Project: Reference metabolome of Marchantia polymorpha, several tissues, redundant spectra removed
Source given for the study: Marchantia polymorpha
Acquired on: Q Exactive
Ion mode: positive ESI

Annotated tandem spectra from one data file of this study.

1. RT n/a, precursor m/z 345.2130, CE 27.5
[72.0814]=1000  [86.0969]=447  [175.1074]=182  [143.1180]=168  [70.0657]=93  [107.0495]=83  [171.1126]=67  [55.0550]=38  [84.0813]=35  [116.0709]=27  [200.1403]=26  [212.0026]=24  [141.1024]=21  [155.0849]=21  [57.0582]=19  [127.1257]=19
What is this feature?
Ion C15H29N4O5+, likely [M+H]+ of C15H28N4O5; structure open. Likely class: Polypeptides.
Possible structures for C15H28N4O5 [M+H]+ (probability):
- CCC(C)C(NC(=O)CN)C(=O)NC(C(=O)NCC(=O)O)C(C)C (in silico), p=7%
- CCC(C)C(N)C(=O)NCC(=O)NC(C(=O)NCC(=O)O)C(C)C (in silico), p=6%
- something else, p=87%

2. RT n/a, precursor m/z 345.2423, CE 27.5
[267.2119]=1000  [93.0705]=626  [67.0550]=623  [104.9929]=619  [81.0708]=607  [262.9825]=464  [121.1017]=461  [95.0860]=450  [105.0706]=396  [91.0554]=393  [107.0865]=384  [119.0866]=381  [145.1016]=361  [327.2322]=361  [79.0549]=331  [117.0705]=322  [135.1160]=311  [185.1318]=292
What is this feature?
Main product ions: 267.2119 C20H27+, 93.0705 C7H9+, 67.0550 C5H7+. The ion is C22H33O3+.

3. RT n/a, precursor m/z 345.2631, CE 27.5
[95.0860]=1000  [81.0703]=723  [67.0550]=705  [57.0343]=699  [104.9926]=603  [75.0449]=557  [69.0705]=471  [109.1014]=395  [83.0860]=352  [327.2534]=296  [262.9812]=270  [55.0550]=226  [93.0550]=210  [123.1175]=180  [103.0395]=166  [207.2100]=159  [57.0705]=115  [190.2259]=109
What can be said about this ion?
The ion is C19H37O5+.
Possible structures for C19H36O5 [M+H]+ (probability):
- bempedoic acid, CC(C)(CCCCCC(O)CCCCCC(C)(C)C(=O)O)C(=O)O, p=10%
- something else, p=90%

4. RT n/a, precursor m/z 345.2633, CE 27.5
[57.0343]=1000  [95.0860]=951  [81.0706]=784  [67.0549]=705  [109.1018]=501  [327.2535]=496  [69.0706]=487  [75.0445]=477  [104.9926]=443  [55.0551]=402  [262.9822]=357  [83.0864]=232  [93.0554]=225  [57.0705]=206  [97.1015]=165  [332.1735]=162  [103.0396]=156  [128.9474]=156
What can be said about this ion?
Main product ions: 95.0860 C7H11+, 57.0343 C3H5O+. The ion is C19H37O5+.
Possible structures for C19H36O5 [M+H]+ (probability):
- bempedoic acid, CC(C)(CCCCCC(O)CCCCCC(C)(C)C(=O)O)C(=O)O, p=10%
- something else, p=90%

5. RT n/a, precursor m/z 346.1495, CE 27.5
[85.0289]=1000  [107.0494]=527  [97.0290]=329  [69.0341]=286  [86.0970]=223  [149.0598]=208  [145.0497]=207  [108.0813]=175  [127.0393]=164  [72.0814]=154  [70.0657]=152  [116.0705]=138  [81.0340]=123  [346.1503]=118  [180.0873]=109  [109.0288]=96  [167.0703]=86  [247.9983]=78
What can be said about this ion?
Assigned ions: 107.0494 C7H7O+, 97.0290 C5H5O2+, 85.0289 C4H5O2+. The ion is C15H24NO8+. Likely class: Organooxygen compounds.
